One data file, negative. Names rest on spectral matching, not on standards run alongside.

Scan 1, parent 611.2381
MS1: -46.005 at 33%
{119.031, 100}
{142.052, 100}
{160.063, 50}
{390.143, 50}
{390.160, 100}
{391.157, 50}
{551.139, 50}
Level 4: C33H34F3N2O6-. It comes off at 423 s.

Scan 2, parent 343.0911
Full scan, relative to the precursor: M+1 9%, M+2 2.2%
{78.958, 88} "O3P-"
{96.968, 5}
{140.014, 18}
{153.000, 34}
{171.006, 100} "C3H8O6P-"
{178.876, 5}
{207.055, 5} "C6H12N2O4P-"
{214.050, 80}
{269.059, 5}
{281.091, 7} "C9H18N2O6P- (loss of CH2O3)"
{325.085, 8}
{343.095, 14} "precursor"
Ion C10H20N2O9P-, likely [M-H]- of C10H21N2O9P; structure open. It comes off at 431 s.
Chance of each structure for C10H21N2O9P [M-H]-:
NC(CCC(=O)NCCOP(=O)(O)OCC(O)CO)C(=O)O (in silico), p=20%
NC(=O)CCC(NCCOP(=O)(O)OCC(O)CO)C(=O)O (in silico), p=3%
other, p=77%

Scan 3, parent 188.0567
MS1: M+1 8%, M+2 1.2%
{41.004, 4} "C2HO-"
{41.998, 7} "CNO- cyanate"
{54.034, 9} "C3H4N-"
{58.029, 15} "C2H4NO-"
{59.015, 27} "C2H3O2- acetate or sugar cross-ring ion"
{74.023, 7} "C2H4NO2- glycinate"
{84.044, 4} "C4H6NO-"
{88.039, 15}
{100.077, 29} "C5H10NO- (loss of C2O4)"
{102.056, 100} "C4H8NO2- (loss of C3H2O3)"
{128.035, 49} "C5H6NO3- (piece *CC(NC(C)=O)C(=O)O)"
{144.068, 3}
N-acetyl-dl-glutamic acid, C7H11NO5, [M-H]-, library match (level 2). SMILES CC(=O)NC(CCC(=O)O)C(=O)O. It comes off at 397 s.

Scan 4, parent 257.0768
{41.999, 5} "CNO-"
{78.956, 16}
{78.964, 5}
{82.026, 26}
{84.047, 16}
{84.119, 5}
{96.972, 10}
{102.057, 16} "C4H8NO2-"
{109.040, 21} "C5H5N2O-"
{112.041, 10} "C5H6NO2-"
{113.071, 26} "C5H9N2O-"
{127.051, 16} "C5H7N2O2-"
{128.035, 100} "C5H6NO3-"
{141.069, 10}
{167.084, 10}
{169.097, 36} "C8H13N2O2- (loss of C2O4)"
{213.087, 10} "C9H13N2O4- (loss of CO2)"
{239.065, 10} "C10H11N2O5- (loss of H2O)"
Composition C10H13N2O6-; not identified further. It comes off at 404 s.

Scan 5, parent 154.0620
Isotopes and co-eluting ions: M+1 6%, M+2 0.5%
{40.019, 4}
{66.033, 10}
{67.029, 21} "C3H3N2- (loss of C3H5NO2)"
{72.007, 7}
{80.038, 20}
{81.046, 17} "C4H5N2- (piece *Cc1cnc[nH]1)"
{93.046, 100} "C5H5N2- (loss of CH3NO2)"
{110.071, 3} "C5H8N3- (loss of CO2)"
{137.036, 5} "C6H5N2O2- (loss of NH3)"
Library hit: histidine; C6H9N3O2; [M-H]-; NC(Cc1cnc[nH]1)C(=O)O. It comes off at 382 s.

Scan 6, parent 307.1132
{58.027, 4}
{59.014, 100} "C2H3O2-"
{71.015, 7}
{83.014, 4} "C4H3O2-"
{86.025, 21} "C3H4NO2-"
{89.024, 40} "C3H5O3-"
{100.042, 75} "C4H6NO2-"
{101.025, 20} "C4H5O3-"
{110.073, 6}
{119.033, 25}
{142.055, 4}
{154.064, 5}
Ion C11H19N2O8-, likely [M-H]- of C11H20N2O8; structure open. Class: Organooxygen compounds. It comes off at 417 s.
Chance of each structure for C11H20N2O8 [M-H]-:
Tn Antigen, CC(=O)NC1C(OCC(N)C(=O)O)OC(CO)C(O)C1O, p=25%
other, p=75%

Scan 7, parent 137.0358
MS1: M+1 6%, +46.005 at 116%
{59.013, 50} "C2H3O2- (loss of C4H2N2)"
{66.034, 50} "C4H4N- (loss of C2HNO2)"
{76.968, 50}
{93.046, 100} "C5H5N2- (loss of CO2)"
Composition C6H5N2O2-; not identified further. Possibly formed in the source. It comes off at 381 s.

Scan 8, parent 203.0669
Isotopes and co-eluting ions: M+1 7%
{41.997, 6} "CNO-"
{74.023, 100} "C2H4NO2-"
{82.030, 45} "C4H4NO-"
{84.043, 14}
{85.040, 25} "C3H5N2O-"
{98.061, 3}
{111.060, 8}
{112.024, 6} "CH6NO5- (loss of C6H5N)"
{113.033, 8}
{113.069, 8}
{128.036, 34} "C5H6NO3- (loss of C2H5NO2)"
{141.065, 17}
Composition C7H11N2O5-; not identified further. It comes off at 425 s.

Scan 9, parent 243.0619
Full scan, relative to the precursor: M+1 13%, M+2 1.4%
{67.028, 5}
{71.012, 14}
{71.021, 10}
{78.964, 10}
{82.033, 19}
{88.036, 10}
{99.057, 10} "C4H7N2O-"
{109.040, 100} "C5H5N2O-"
{112.076, 5} "C6H10NO-"
{115.006, 65}
{126.039, 5}
{127.051, 59} "C5H7N2O2-"
{127.089, 5}
{128.035, 33} "C5H6NO3-"
{153.066, 5} "C7H9N2O2- (loss of C2H2O4)"
{155.086, 14}
{155.096, 10}
{199.074, 5}
Composition C9H11N2O6-; not identified further. This ion alone may not settle the call. It comes off at 407 s.

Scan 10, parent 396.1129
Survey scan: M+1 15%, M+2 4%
{44.998, 7} "CHO2-"
{59.015, 14}
{59.022, 7}
{69.036, 7}
{71.012, 10}
{72.993, 49} "C2HO3-"
{73.028, 90} "C3H5O2-"
{85.029, 35} "C4H5O2-"
{95.016, 10}
{99.003, 10}
{101.026, 33}
{103.045, 17}
{113.023, 100} "C5H5O3-"
{114.999, 7}
{119.034, 17} "C4H7O4-"
{131.032, 87}
{157.013, 55} "C6H5O5-"
{175.024, 42} "C6H7O6-"
Ion C14H22NO12-, likely [M-H]- of C14H23NO12; structure open. It comes off at 422 s.
Chance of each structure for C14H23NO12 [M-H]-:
beta-GlcpA-(1->3)-GalpNAc, CC(=O)NC1C(O)OC(CO)C(O)C1OC1OC(C(=O)O)C(O)C(O)C1O, p=10%
alpha-GlcNAc-(1->4)-GlcA, CC(=O)NC1C(OC2C(C(=O)O)OC(O)C(O)C2O)OC(CO)C(O)C1O, p=8%
other, p=82%

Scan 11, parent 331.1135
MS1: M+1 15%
{93.044, 6} "C3H6N2Na-"
{136.054, 4}
{137.034, 7}
{154.060, 100} "C4H9N3NaO2-"
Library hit: histidine; C6H9N3O2; [2M+Na-2H]-; NC(Cc1cnc[nH]1)C(=O)O. It comes off at 391 s.

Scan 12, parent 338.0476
{84.047, 20}
{99.057, 9} "C4H7N2O-"
{116.014, 4}
{131.046, 4}
{143.046, 32} "C5H7N2O3-"
{154.058, 4}
{162.019, 100}
{175.017, 4}
{177.032, 5}
Ion C10H16N3O6S2-, likely [M-H]- of C10H17N3O6S2; structure open. It comes off at 389 s.
Chance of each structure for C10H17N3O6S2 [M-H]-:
CC(=O)NC(CSSCC(N)C(=O)NCC(=O)O)C(=O)O (in silico), p=22%
other, p=78%

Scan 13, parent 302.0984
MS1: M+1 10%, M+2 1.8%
{71.014, 41} "C3H3O2-"
{73.041, 15} "C2H5N2O-"
{82.030, 23} "C4H4NO-"
{88.039, 54}
{97.040, 10} "C4H5N2O-"
{101.072, 25} "C4H9N2O-"
{115.003, 52} "C4H3O4-"
{115.050, 43} "C4H7N2O2-"
{127.051, 100} "C5H7N2O2-"
{132.029, 17} "C4H6NO4-"
{141.065, 28}
{144.075, 12}
{145.060, 12}
{168.077, 12} "C7H10N3O2-"
{169.064, 30}
{186.085, 57}
{187.074, 20}
{199.074, 12}
Ion C11H16N3O7-, likely [M-H]- of C11H17N3O7; structure open. It comes off at 411 s.
Chance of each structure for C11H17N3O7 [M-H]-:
CC(=O)NC(CCC(N)=O)C(=O)NC(CC(=O)O)C(=O)O (in silico), p=21%
other, p=79%

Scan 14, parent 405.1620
{88.040, 100} "C3H6NO2-"
{96.006, 4}
{99.056, 4}
{113.035, 15} "C4H5N2O2-"
{168.030, 9} "C7H6NO4-"
{179.046, 7} "C8H7N2O3-"
{185.055, 33} "C7H9N2O4-"
{196.074, 17}
{285.120, 14}
Ion C15H25N4O9-, likely [M-H]- of C15H26N4O9; structure open. It comes off at 403 s.
Chance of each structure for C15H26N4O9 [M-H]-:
CC(=O)NC1C(NC(=O)CC(N)C(=O)NC(C)C(=O)O)OC(CO)C(O)C1O (in silico), p=16%
other, p=84%

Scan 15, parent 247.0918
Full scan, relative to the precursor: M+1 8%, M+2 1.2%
{41.997, 13} "CNO-"
{74.026, 100} "C2H4NO2-"
{82.028, 21}
{84.046, 16} "C4H6NO-"
{85.042, 13} "C3H5N2O-"
{98.064, 7}
{102.054, 6}
{112.026, 9} "CH6NO5-"
{112.041, 7} "C5H6NO2-"
{113.033, 13}
{113.072, 12} "C5H9N2O-"
{118.051, 27} "C4H8NO3-"
{128.035, 69} "C5H6NO3-"
{139.050, 10} "C6H7N2O2-"
{141.067, 54} "C6H9N2O2-"
{167.048, 7}
{185.054, 14}
{185.092, 5} "C8H13N2O3- (loss of CH2O3)"
Composition C9H15N2O6-; not identified further. It comes off at 423 s.

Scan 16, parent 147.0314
{41.004, 4} "C2HO-"
{55.020, 4} "C3H3O- (loss of C2H4O4)"
{57.035, 100} "C3H5O- (loss of C2H2O4)"
{85.029, 38} "C4H5O2- (loss of CH2O3)"
{101.025, 30} "C4H5O3- (loss of CH2O2)"
{102.057, 68}
{103.039, 18} "C4H7O3- (loss of CO2)"
{103.056, 34}
{128.035, 8}
{129.021, 5}
Composition C5H7O5-; not identified further. It comes off at 400 s.

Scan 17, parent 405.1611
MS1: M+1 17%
{59.016, 3}
{78.961, 5}
{87.055, 9} "C3H7N2O-"
{96.007, 34}
{111.057, 3}
{119.028, 4}
{137.036, 6} "C6H5N2O2-"
{153.066, 6} "C7H9N2O2-"
{167.048, 13}
{171.008, 18}
{179.044, 65}
{184.072, 100} "C7H10N3O3-"
{197.051, 4}
{202.081, 4}
{214.042, 13}
{267.108, 52}
{285.117, 13}
{299.088, 20} "C12H15N2O7-"
Ion C15H25N4O9-, likely [M-H]- of C15H26N4O9; structure open. It comes off at 431 s.
Chance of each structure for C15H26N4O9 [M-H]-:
CC(=O)NC1C(NC(=O)CC(NC(=O)C(C)N)C(=O)O)OC(CO)C(O)C1O (in silico), p=19%
other, p=81%

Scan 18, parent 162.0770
{43.018, 33} "C2H3O-"
{55.019, 33} "C3H3O-"
{57.034, 33} "C3H5O-"
{59.014, 100} "C2H3O2-"
{71.015, 33}
{73.033, 67}
{78.034, 33} "C5H4N- (loss of CH8O4)"
{79.022, 33}
{85.025, 33}
{86.058, 33}
{96.044, 100} "C5H6NO- (loss of CH6O3)"
{102.057, 33} "C4H8NO2- (loss of C2H4O2)"
{125.030, 33}
Composition C6H12NO4-; not identified further. It comes off at 382 s.

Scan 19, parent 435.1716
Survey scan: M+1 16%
{74.026, 83} "C2H4NO2-"
{96.007, 6}
{96.016, 6}
{113.038, 21}
{118.051, 85} "C4H8NO3-"
{127.048, 7}
{153.068, 7} "C7H9N2O2-"
{154.013, 25}
{171.039, 100}
{179.048, 7}
{196.072, 39} "C8H10N3O3-"
{214.087, 15} "C13H12NO2-"
{215.069, 15}
{271.112, 24} "C8H19N2O8-"
{315.132, 37}
{316.121, 14}
{391.148, 7} "C14H23N4O9- (loss of C2H4O)"
{435.168, 18} "precursor"
Ion C16H27N4O10-, likely [M-H]- of C16H28N4O10; structure open. It comes off at 412 s.
Chance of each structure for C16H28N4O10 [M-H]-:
CC(=O)NC1C(NC(=O)CC(N)C(=O)NC(C(=O)O)C(C)O)OC(CO)C(O)C1O (in silico), p=11%
other, p=89%

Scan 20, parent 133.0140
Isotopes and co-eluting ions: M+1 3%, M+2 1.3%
{41.004, 26} "C2HO- (loss of C2H4O4)"
{43.020, 70} "C2H3O- (loss of C2H2O4)"
{44.998, 6} "CHO2- (loss of C3H4O3)"
{59.014, 5} "C2H3O2- acetate or sugar cross-ring ion"
{71.015, 100}
{72.995, 45}
{115.003, 16} "C4H3O4- (loss of H2O)"
C4H6O5, seen as [M-H]-. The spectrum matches Malic acid, O=C(O)CC(O)C(=O)O (MSI level 2). It comes off at 422 s.

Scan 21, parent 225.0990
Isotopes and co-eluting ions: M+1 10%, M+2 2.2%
{58.029, 5} "C2H4NO-"
{80.039, 6}
{81.047, 10} "C4H5N2- (piece *Cc1cnc[nH]1)"
{93.048, 10}
{110.073, 100} "C5H8N3-"
{127.051, 10} "C5H7N2O2- (loss of C4H6N2O)"
{137.036, 8} "C6H5N2O2- (piece *C(Cc1cnc[nH]1)C(=O)O)"
{154.064, 21}
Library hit: Carnosine; C9H14N4O3; [M-H]-; NCCC(O)=NC(Cc1cnc[nH]1)C(=O)O. It comes off at 412 s.

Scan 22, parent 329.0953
{61.985, 50}
{96.974, 50}
{110.071, 100}
{112.044, 50}
{115.000, 50} "C2H4NaO4-"
{133.011, 100} "C2H6NaO5-"
{136.049, 50}
{154.053, 100}
{154.067, 100} "C11H8N-"
{155.063, 100}
{207.039, 100} "C7H8N2NaO4-"
{225.055, 50}
{225.093, 50}
Composition C11H18N2NaO8-; not identified further. This ion alone may not settle the call. It comes off at 419 s.

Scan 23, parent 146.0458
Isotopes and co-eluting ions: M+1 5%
{45.000, 4}
{74.022, 5}
{102.056, 100} "C4H8NO2- (loss of CO2)"
{128.035, 8} "C5H6NO3- (loss of H2O)"
Neutral formula C5H9NO4 ([M-H]-); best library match glutamic acid, SMILES NC(CCC(=O)O)C(=O)O. It comes off at 400 s.

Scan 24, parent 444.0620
{88.039, 40}
{96.009, 40} "C4H2NO2-"
{115.003, 40} "C4H3O4-"
{116.033, 40}
{127.045, 40}
{174.035, 40}
{179.048, 80}
{187.070, 40}
{223.036, 40}
{253.042, 40}
{267.051, 40}
{269.020, 40}
{269.036, 40}
{299.095, 40} "C15H12FN4O2-"
{345.010, 40}
{345.031, 80}
{371.127, 40}
{444.062, 100} "precursor"
The ion is best explained as C18H12ClFN7O4-. It comes off at 402 s.

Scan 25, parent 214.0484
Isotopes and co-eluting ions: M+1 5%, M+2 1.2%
{78.958, 100} "O3P-"
{140.011, 12} "C2H7NO4P- (loss of C3H6O2)"
{152.996, 3}
Composition C5H13NO6P-; not identified further. It comes off at 387 s.

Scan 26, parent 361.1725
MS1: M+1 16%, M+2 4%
{58.026, 5}
{99.057, 8} "C4H7N2O-"
{116.035, 7} "C4H6NO3-"
{126.017, 19}
{143.043, 61}
{145.096, 76}
{155.045, 16} "C6H7N2O3-"
{177.030, 31} "C8H5N2O3-"
{184.116, 7}
{198.129, 7}
{202.121, 25}
{215.147, 62}
{227.155, 8}
{257.160, 14} "C11H21N4O3-"
{269.161, 7}
{301.150, 100} "C12H21N4O5- (loss of C2H4O2)"
{313.150, 28} "C13H21N4O5- (loss of CH4O2)"
{331.158, 9}
Composition C14H25N4O7-; not identified further. Class: Polypeptides. It comes off at 413 s.

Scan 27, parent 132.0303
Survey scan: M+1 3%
{41.999, 15} "CNO- (loss of C3H6O3)"
{71.013, 44} "C3H3O2- (loss of CH3NO2)"
{72.009, 29} "C2H2NO2- (loss of C2H4O2)"
{88.040, 100} "C3H6NO2- (loss of CO2)"
{89.009, 15}
Composition C4H6NO4-; not identified further. It comes off at 406 s.

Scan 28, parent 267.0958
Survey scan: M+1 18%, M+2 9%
{59.014, 84} "C2H3O2-"
{71.012, 10} "CH4NaO2-"
{72.008, 21}
{85.026, 22} "C2H6NaO2-"
{87.008, 100} "C3H3O3-"
{97.030, 12} "C5H5O2-"
{99.007, 20} "C2H4NaO3-"
{100.043, 12}
{117.018, 19} "C2H6NaO4-"
{124.042, 15}
{125.021, 12}
{128.033, 13} "C3H7NNaO3-"
{149.032, 10} "C5H6N2NaO2-"
{150.018, 39} "C5H5NNaO3-"
{161.048, 96}
{179.057, 73}
{223.107, 23} "C9H16N2NaO3- (loss of CO2)"
{249.084, 29} "C10H14N2NaO4- (loss of H2O)"
Composition C10H16N2NaO5-; not identified further. Class: Carboxylic acids and derivatives. This ion alone may not settle the call. It comes off at 381 s.

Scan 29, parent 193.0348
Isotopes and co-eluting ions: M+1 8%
{41.003, 9} "C2HO-"
{43.019, 9} "C2H3O-"
{44.997, 18} "CHO2-"
{51.024, 9} "C4H3-"
{55.017, 9}
{57.040, 13}
{59.014, 100} "C2H3O2-"
{67.018, 4}
{71.015, 84}
{72.993, 47} "C2HO3-"
{73.031, 22} "C3H5O2-"
{75.009, 9} "C2H3O3-"
{83.016, 9}
{84.025, 9}
{85.029, 50} "C4H5O2-"
{95.014, 4} "C5H3O2- (loss of CH6O5)"
{103.005, 9} "C3H3O4- (loss of C3H6O3)"
{113.024, 18} "C5H5O3- (loss of CH4O4)"
Tentative: 2,3,4,5-tetrahydroxy-6-oxohexanoic acid (C6H10O7, [M-H]-), O=CC(O)C(O)C(O)C(O)C(=O)O, or a close isomer. It comes off at 391 s.

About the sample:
Sample origin: Homo sapiens
Instrument: ABI Sciex 6600 TripleTOF
Preparation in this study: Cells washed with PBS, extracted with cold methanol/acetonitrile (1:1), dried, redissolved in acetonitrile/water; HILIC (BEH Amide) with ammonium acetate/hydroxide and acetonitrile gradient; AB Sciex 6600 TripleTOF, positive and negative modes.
Material: Cultured cells
Strain: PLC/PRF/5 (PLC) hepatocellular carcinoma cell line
Genotype: wild type
This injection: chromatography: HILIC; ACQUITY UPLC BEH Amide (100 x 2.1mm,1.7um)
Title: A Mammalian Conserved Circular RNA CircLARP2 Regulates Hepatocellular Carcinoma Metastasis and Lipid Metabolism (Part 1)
